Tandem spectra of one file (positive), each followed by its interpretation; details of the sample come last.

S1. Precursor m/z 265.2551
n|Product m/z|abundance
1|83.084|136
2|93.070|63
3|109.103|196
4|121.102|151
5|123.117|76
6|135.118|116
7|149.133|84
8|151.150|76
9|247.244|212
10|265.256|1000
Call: Ion formula C18H33O+; adduct and structure open. Confidence 0.98. Elutes at 10.4 min.
Fragment ions: m/z 265.256 precursor; m/z 247.244 C18H31+ loss of H2O; m/z 151.150 C11H19+ loss of C7H14O; m/z 149.133 C11H17+ loss of C7H16O; m/z 135.118 C10H15+ loss of C8H18O; m/z 123.117 C9H15+ loss of C9H18O; m/z 121.102 C9H13+ loss of C9H20O; m/z 109.103 C8H13+ loss of C10H20O; m/z 93.070 C7H9+ loss of C11H24O; m/z 83.084 C6H11+ loss of C12H22O

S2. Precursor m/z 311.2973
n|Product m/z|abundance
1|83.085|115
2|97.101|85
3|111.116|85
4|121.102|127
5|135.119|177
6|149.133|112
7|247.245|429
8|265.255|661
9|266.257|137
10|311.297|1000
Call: FA 18:1 ethyl ester, C20H38O2, [M+H]+ (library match). Elutes at 10.3 min.
Fragment ions: m/z 311.297 precursor; m/z 265.255 C18H33O+ loss of C2H6O; m/z 247.245 C18H31+ loss of C2H8O2; m/z 149.133 C11H17+ loss of C9H22O2; m/z 135.119 C10H15+ loss of C10H24O2; m/z 121.102 C9H13+ loss of C11H26O2; m/z 111.116 C8H15+; m/z 97.101 C7H13+; m/z 83.085 C6H11+

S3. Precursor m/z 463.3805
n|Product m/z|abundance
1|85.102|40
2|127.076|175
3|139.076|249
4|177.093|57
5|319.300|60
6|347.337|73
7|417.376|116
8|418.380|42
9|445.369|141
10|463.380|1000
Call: Ion formula C29H51O4+; adduct and structure open. Confidence 0.99. Elutes at 11.9 min.
Fragment ions: m/z 463.380 precursor; m/z 445.369 C29H49O3+ loss of H2O; m/z 417.376 C28H49O2+ loss of CH2O2; m/z 319.300 C22H39O+ loss of C7H12O3; m/z 177.093 C11H13O2+; m/z 139.076 C8H11O2+; m/z 127.076 C7H11O2+; m/z 85.102 C6H13+

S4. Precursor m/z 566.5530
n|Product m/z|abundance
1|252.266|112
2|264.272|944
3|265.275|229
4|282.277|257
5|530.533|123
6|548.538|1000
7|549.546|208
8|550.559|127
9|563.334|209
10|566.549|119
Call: [M+H]+ of Cer 18:1;O2/18:0, C36H71NO3 (rule-based lipid annotation). Elutes at 11.6 min.
Fragment ions: m/z 566.549 precursor; m/z 548.538 C36H70NO2+ loss of H2O; m/z 530.533 C36H68NO+ loss of 2 H2O; m/z 282.277 C18H36NO+; m/z 264.272 C18H34N+

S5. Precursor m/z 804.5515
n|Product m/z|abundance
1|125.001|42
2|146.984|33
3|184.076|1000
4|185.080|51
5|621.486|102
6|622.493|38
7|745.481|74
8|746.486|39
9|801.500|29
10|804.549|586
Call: [M+H]+ of PC 38:7, C46H78NO8P. Confidence 0.92. Elutes at 10.9 min.
Fragment ions: m/z 804.549 precursor; m/z 745.481 C43H70O8P+ loss of C3H9N; m/z 125.001 C2H6O4P+

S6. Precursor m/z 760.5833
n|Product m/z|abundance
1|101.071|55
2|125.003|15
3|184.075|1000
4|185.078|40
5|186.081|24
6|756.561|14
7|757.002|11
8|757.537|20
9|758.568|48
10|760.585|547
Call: Fragments are those of a phosphatidylcholine. Mass fits PC 34:1, C42H82NO8P, as [M+H]+. Only the total of carbons and double bonds is known. Elutes at 11.0 min.

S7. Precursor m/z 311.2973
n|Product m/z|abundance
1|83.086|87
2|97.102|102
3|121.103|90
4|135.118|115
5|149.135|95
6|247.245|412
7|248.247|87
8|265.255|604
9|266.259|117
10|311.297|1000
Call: C20H38O2, seen as [M+H]+: FA 18:1 ethyl ester. Belongs to fatty acid ester. Elutes at 10.4 min.
Fragment ions: m/z 311.297 precursor; m/z 265.255 C18H33O+ loss of C2H6O; m/z 247.245 C18H31+ loss of C2H8O2; m/z 149.135 C11H17+ loss of C9H22O2; m/z 135.118 C10H15+ loss of C10H24O2; m/z 121.103 C9H13+ loss of C11H26O2; m/z 97.102 C7H13+; m/z 83.086 C6H11+

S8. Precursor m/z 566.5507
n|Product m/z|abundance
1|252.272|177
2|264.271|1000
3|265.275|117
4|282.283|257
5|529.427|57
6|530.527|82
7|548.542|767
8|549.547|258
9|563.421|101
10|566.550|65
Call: [M+H]+ of Cer 18:1;O2/18:0, C36H71NO3 (rule-based lipid annotation). Elutes at 11.4 min.
Fragment ions: m/z 566.550 precursor; m/z 548.542 C36H70NO2+ loss of H2O; m/z 530.527 C36H68NO+ loss of 2 H2O; m/z 282.283 C18H36NO+; m/z 264.271 C18H34N+; m/z 252.272 C17H34N+

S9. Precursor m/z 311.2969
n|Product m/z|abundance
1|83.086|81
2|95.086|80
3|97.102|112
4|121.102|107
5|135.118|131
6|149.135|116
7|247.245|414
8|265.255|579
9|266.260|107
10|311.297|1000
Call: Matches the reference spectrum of FA 18:1 ethyl ester: C20H38O2, ion [M+H]+. Elutes at 10.3 min.
Fragment ions: m/z 311.297 precursor; m/z 265.255 C18H33O+ loss of C2H6O; m/z 247.245 C18H31+ loss of C2H8O2; m/z 149.135 C11H17+ loss of C9H22O2; m/z 135.118 C10H15+ loss of C10H24O2; m/z 121.102 C9H13+ loss of C11H26O2; m/z 97.102 C7H13+; m/z 95.086 C7H11+; m/z 83.086 C6H11+

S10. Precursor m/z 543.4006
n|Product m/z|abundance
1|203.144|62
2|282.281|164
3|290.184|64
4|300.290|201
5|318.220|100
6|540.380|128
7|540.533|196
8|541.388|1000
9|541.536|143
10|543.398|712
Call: No annotation. Elutes at 10.8 min.

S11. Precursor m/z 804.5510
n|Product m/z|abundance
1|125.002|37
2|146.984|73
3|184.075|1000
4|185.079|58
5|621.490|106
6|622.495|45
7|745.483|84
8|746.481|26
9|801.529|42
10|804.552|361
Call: [M+H]+ of PC 38:7, C46H78NO8P. Confidence 0.93. Elutes at 11.0 min.
Fragment ions: m/z 804.552 precursor; m/z 745.483 C43H70O8P+ loss of C3H9N; m/z 146.984 C4H4O4P+

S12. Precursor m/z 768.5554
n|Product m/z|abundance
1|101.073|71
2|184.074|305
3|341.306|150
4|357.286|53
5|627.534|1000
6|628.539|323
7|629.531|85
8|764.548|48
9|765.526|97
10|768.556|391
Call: Ion formula C43H79NO8P+; adduct and structure open. Likely class: Glycerophospholipids. Confidence 0.95. Elutes at 11.4 min.
Fragment ions: m/z 768.556 precursor; m/z 627.534 C41H71O4+ loss of C2H8NO4P; m/z 341.306 C21H41O3+; m/z 184.074 C5H15NO4P+

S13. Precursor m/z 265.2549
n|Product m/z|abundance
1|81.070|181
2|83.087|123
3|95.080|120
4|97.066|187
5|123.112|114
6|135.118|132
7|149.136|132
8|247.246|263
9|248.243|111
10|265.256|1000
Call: Ion formula C18H33O+; adduct and structure open. Confidence 0.91. Elutes at 10.4 min.
Fragment ions: m/z 265.256 precursor; m/z 247.246 C18H31+ loss of H2O; m/z 135.118 C10H15+ loss of C8H18O; m/z 97.066 C6H9O+ loss of C12H24; m/z 83.087 C6H11+ loss of C12H22O; m/z 81.070 C6H9+ loss of C12H24O

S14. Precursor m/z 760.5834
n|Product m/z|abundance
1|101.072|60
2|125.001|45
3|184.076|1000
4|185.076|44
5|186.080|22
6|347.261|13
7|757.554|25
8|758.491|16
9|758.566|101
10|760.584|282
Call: Level 3: PC 34:1 | C42H82NO8P | [M+H]+. Only the total of carbons and double bonds is known. Elutes at 11.2 min.
Fragment ions: m/z 760.584 precursor; m/z 125.001 C2H6O4P+

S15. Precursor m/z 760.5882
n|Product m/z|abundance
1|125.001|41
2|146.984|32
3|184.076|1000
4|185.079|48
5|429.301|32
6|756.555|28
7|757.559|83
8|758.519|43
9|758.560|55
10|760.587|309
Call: [M+H]+ of PC 34:1, C42H82NO8P. Confidence 0.96. Elutes at 10.4 min.
Fragment ions: m/z 760.587 precursor; m/z 125.001 C2H6O4P+

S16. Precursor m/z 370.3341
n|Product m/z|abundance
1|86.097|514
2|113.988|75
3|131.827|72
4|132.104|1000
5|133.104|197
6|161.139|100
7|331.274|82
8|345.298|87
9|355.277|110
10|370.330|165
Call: Ion formula C22H44NO3+; adduct and structure open. Confidence 0.98. Elutes at 10.2 min.
Fragment ions: m/z 370.330 precursor; m/z 132.104 C6H14NO2+; m/z 86.097 C5H12N+

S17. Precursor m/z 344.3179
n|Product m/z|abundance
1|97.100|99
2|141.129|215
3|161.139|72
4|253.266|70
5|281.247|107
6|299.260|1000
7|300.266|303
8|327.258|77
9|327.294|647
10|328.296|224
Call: C20H42NO3+; most likely C20H38O3 as [M+NH4]+. No structure assigned. Confidence 0.94. Elutes at 10.6 min.
Ranked candidates for C20H38O3 [M+NH4]+: ethyl 10-oxooctadecanoate, CCCCCCCCC(=O)CCCCCCCCC(=O)OCC (0.15); none of these (0.85)
Fragment ions: m/z 327.294 C20H39O3+ loss of NH3; m/z 299.260 C18H35O3+ loss of C2H7N; m/z 281.247 C18H33O2+ loss of C2H9NO; m/z 141.129 C9H17O+; m/z 97.100 C7H13+

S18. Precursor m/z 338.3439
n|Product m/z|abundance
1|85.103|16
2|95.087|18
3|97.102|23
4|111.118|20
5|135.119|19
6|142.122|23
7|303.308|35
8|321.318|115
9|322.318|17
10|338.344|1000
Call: C22H44NO+; most likely C22H43NO as [M+H]+. No structure assigned. Confidence 0.95. Elutes at 11.5 min.
Fragment ions: m/z 338.344 precursor; m/z 321.318 C22H41O+ loss of NH3; m/z 303.308 C22H39+ loss of H2O + NH3; m/z 142.122 C8H16NO+ loss of C14H28; m/z 135.119 C10H15+; m/z 111.118 C8H15+; m/z 97.102 C7H13+; m/z 95.087 C7H11+; m/z 85.103 C6H13+

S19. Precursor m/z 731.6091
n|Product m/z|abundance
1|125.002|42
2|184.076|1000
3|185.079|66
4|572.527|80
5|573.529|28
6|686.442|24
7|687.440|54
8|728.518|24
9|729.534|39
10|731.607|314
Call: sphingomyelin; SM 36:1;O2; C41H83N2O6P; [M+H]+. Elutes at 11.9 min.
Fragment ions: m/z 731.607 precursor; m/z 125.002 C2H6O4P+

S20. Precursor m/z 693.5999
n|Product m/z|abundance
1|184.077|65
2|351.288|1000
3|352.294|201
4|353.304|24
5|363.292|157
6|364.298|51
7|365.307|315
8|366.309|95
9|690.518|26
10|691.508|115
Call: No confident match or formula. Elutes at 10.4 min.

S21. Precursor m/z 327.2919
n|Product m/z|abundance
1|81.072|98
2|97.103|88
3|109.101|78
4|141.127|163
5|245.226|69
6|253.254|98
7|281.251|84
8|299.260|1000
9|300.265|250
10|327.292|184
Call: C20H39O3+; most likely C20H38O3 as [M+H]+. No structure assigned. Confidence 0.94. Elutes at 10.6 min.
Ranked candidates for C20H38O3 [M+H]+: ethyl 10-oxooctadecanoate, CCCCCCCCC(=O)CCCCCCCCC(=O)OCC (0.25); none of these (0.75)
Fragment ions: m/z 327.292 precursor; m/z 299.260 C18H35O3+ loss of C2H4; m/z 281.251 C18H33O2+ loss of C2H6O; m/z 253.254 C17H33O+ loss of C3H6O2; m/z 245.226 C18H29+ loss of C2H10O3; m/z 141.127 C9H17O+ loss of C11H22O2; m/z 109.101 C8H13+; m/z 97.103 C7H13+; m/z 81.072 C6H9+

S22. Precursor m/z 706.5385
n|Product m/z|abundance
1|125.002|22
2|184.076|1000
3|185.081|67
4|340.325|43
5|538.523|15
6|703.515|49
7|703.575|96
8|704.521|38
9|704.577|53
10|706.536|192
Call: phosphatidylcholine; PC 30:0; C38H76NO8P; [M+H]+. Elutes at 10.7 min.
Fragment ions: m/z 706.536 precursor; m/z 340.325 C21H42NO2+

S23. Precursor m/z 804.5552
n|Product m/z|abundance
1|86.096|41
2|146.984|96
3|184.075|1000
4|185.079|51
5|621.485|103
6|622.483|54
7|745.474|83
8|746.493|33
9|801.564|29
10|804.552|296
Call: Ion formula C44H80NNaO8P+; adduct and structure open. Likely class: Glycerophospholipids. Confidence 0.98. Elutes at 10.8 min.
Fragment ions: m/z 804.552 precursor; m/z 745.474 C41H71NaO8P+ loss of C3H9N; m/z 86.096 C5H12N+

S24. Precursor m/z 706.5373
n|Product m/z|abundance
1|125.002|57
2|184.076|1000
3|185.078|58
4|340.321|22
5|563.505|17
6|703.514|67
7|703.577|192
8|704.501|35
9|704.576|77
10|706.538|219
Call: PC 30:0, C38H76NO8P, [M+H]+; phosphatidylcholine by its class-specific fragments. Only the total of carbons and double bonds is known. Elutes at 10.7 min.
Fragment ions: m/z 706.538 precursor; m/z 125.002 C2H6O4P+

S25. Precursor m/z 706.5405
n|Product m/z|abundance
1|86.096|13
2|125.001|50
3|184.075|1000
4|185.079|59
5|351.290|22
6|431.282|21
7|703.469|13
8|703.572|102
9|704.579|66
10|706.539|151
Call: Level 3: PC 30:0 | C38H76NO8P | [M+H]+. Elutes at 10.6 min.
Fragment ions: m/z 706.539 precursor; m/z 125.001 C2H6O4P+

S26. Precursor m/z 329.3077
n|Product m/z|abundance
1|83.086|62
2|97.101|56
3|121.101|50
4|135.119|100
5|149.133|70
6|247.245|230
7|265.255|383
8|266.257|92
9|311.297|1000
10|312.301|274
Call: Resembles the [M+H]+ spectrum of Methyl 12-hydroxyoctadecanoate (CCCCCCC(O)CCCCCCCCCCC(=O)OC, m/z 315.2894); the precursor differs by +CH2. 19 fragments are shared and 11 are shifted. Formula C20H40O3, [M+H]+. Reads as one more CH2 (methylated form or homolog). The link is tentative. Elutes at 10.3 min.
Fragment ions: m/z 311.297 C20H39O2+ loss of H2O; m/z 265.255 C18H33O+ loss of C2H8O2; m/z 247.245 C18H31+ loss of C2H10O3; m/z 149.133 C11H17+ loss of C9H24O3; m/z 135.119 C10H15+ loss of C10H26O3; m/z 121.101 C9H13+; m/z 97.101 C7H13+; m/z 83.086 C6H11+

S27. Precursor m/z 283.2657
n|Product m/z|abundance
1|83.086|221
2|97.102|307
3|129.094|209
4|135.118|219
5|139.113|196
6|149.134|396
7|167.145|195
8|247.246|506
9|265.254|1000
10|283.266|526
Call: Ion formula C18H35O2+; adduct and structure open. Possibly formed in the source. Confidence 1.00. Elutes at 10.5 min.
Fragment ions: m/z 283.266 precursor; m/z 265.254 C18H33O+ loss of H2O; m/z 247.246 C18H31+ loss of 2 H2O; m/z 167.145 C11H19O+ loss of C7H16O; m/z 149.134 C11H17+ loss of C7H18O2; m/z 139.113 C9H15O+ loss of C9H20O; m/z 135.118 C10H15+ loss of C8H20O2; m/z 97.102 C7H13+ loss of C11H22O2; m/z 83.086 C6H11+

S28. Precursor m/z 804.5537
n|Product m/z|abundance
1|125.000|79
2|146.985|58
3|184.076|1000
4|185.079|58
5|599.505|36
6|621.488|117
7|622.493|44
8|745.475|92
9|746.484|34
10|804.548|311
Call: [M+H]+ of PC 38:7, C46H78NO8P. Confidence 0.93. Elutes at 10.8 min.
Fragment ions: m/z 146.985 C4H4O4P+; m/z 125.000 C2H6O4P+

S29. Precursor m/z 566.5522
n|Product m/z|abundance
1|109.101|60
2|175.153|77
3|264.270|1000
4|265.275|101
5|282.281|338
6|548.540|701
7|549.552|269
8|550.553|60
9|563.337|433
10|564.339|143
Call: Cer 18:1;O2/18:0, C36H71NO3, [M+H]+; ceramide by its class-specific fragments. Elutes at 11.6 min.
Fragment ions: m/z 548.540 C36H70NO2+ loss of H2O; m/z 282.281 C18H36NO+; m/z 264.270 C18H34N+; m/z 109.101 C8H13+

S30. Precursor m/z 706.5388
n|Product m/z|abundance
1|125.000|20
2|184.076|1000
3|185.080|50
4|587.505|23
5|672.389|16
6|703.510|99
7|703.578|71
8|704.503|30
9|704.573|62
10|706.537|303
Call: PC 30:0, C38H76NO8P, [M+H]+; phosphatidylcholine by its class-specific fragments. Elutes at 11.4 min.

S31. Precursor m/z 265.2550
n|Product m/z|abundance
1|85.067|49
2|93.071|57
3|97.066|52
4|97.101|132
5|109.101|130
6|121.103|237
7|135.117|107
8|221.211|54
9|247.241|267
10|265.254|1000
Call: Ion formula C18H33O+; adduct and structure open. Confidence 0.98. Elutes at 10.4 min.
Fragment ions: m/z 265.254 precursor; m/z 247.241 C18H31+ loss of H2O; m/z 135.117 C10H15+ loss of C8H18O; m/z 121.103 C9H13+ loss of C9H20O; m/z 109.101 C8H13+ loss of C10H20O; m/z 97.101 C7H13+ loss of C11H20O; m/z 97.066 C6H9O+ loss of C12H24; m/z 93.071 C7H9+ loss of C11H24O; m/z 85.067 C5H9O+ loss of C13H24

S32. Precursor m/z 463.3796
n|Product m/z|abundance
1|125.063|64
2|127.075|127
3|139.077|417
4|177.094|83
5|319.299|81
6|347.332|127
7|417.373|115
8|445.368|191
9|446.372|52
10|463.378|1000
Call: Ion formula C29H51O4+; adduct and structure open. Confidence 0.99. Elutes at 11.8 min.
Fragment ions: m/z 463.378 precursor; m/z 445.368 C29H49O3+ loss of H2O; m/z 417.373 C28H49O2+ loss of CH2O2; m/z 347.332 C24H43O+ loss of C5H8O3; m/z 319.299 C22H39O+ loss of C7H12O3; m/z 177.094 C11H13O2+; m/z 139.077 C8H11O2+; m/z 127.075 C7H11O2+

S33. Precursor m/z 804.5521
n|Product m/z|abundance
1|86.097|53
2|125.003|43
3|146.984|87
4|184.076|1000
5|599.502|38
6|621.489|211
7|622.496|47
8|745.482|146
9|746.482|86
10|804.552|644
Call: Ion formula C44H80NNaO8P+; adduct and structure open. Likely class: Glycerophospholipids. Confidence 0.98. Elutes at 11.3 min.
Fragment ions: m/z 804.552 precursor; m/z 746.482 C40H70NNaO8P+ loss of C4H10; m/z 745.482 C41H71NaO8P+ loss of C3H9N; m/z 86.097 C5H12N+

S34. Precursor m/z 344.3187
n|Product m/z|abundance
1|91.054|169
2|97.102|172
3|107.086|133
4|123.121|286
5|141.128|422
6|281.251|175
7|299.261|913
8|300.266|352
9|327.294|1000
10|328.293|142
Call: C20H42NO3+; most likely C20H38O3 as [M+NH4]+. No structure assigned. Likely class: Fatty Acyls. Confidence 0.91. Elutes at 10.6 min.
Ranked candidates for C20H38O3 [M+NH4]+: ethyl 10-oxooctadecanoate, CCCCCCCCC(=O)CCCCCCCCC(=O)OCC (0.15); none of these (0.85)
Fragment ions: m/z 327.294 C20H39O3+ loss of NH3; m/z 299.261 C18H35O3+ loss of C2H7N; m/z 281.251 C18H33O2+ loss of C2H9NO; m/z 141.128 C9H17O+; m/z 107.086 C8H11+; m/z 97.102 C7H13+; m/z 91.054 C7H7+

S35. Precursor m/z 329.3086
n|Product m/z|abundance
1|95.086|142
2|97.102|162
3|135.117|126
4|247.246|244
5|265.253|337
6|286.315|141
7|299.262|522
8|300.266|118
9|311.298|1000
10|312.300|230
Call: C20H41O3+; most likely C20H40O3 as [M+H]+. No structure assigned. Confidence 0.96. Elutes at 10.5 min.
Fragment ions: m/z 311.298 C20H39O2+ loss of H2O; m/z 299.262 C18H35O3+ loss of C2H6; m/z 265.253 C18H33O+ loss of C2H8O2; m/z 247.246 C18H31+ loss of C2H10O3; m/z 135.117 C10H15+ loss of C10H26O3; m/z 97.102 C7H13+; m/z 95.086 C7H11+

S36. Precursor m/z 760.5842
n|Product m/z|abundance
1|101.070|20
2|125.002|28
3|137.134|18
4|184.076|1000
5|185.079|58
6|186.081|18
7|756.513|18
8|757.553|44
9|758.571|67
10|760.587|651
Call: Lipid: PC 34:1 (C42H82NO8P, [M+H]+). Elutes at 11.0 min.

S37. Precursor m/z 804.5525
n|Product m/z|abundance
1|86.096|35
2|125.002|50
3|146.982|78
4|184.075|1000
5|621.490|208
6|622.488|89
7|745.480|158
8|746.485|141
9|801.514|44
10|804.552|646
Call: Ion formula C44H80NNaO8P+; adduct and structure open. Likely class: Glycerophospholipids. Confidence 0.98. Elutes at 10.8 min.
Fragment ions: m/z 804.552 precursor; m/z 746.485 C40H70NNaO8P+ loss of C4H10; m/z 745.480 C41H71NaO8P+ loss of C3H9N; m/z 146.982 C2H5NaO4P+

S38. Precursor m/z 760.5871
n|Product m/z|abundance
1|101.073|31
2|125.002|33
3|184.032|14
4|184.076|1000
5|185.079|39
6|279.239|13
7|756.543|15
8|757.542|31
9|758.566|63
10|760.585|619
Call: PC 34:1, C42H82NO8P, [M+H]+; phosphatidylcholine by its class-specific fragments. Elutes at 11.0 min.

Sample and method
Organism: Mus musculus
MS platform: maXis
Preparation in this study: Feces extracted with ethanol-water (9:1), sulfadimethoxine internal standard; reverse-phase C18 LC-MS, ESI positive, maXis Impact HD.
Sample metadata: material: feces; time: 11 months; method: reverse phase C18, ESI positive, maXis Impact HD; treatment: high-fat diet; strain: C57Bl/6; genotype: Cd8a knockout; antibiotics: none; health: NASH, HCC, CD8KO; extract: ethanol-water (9:1)
Project: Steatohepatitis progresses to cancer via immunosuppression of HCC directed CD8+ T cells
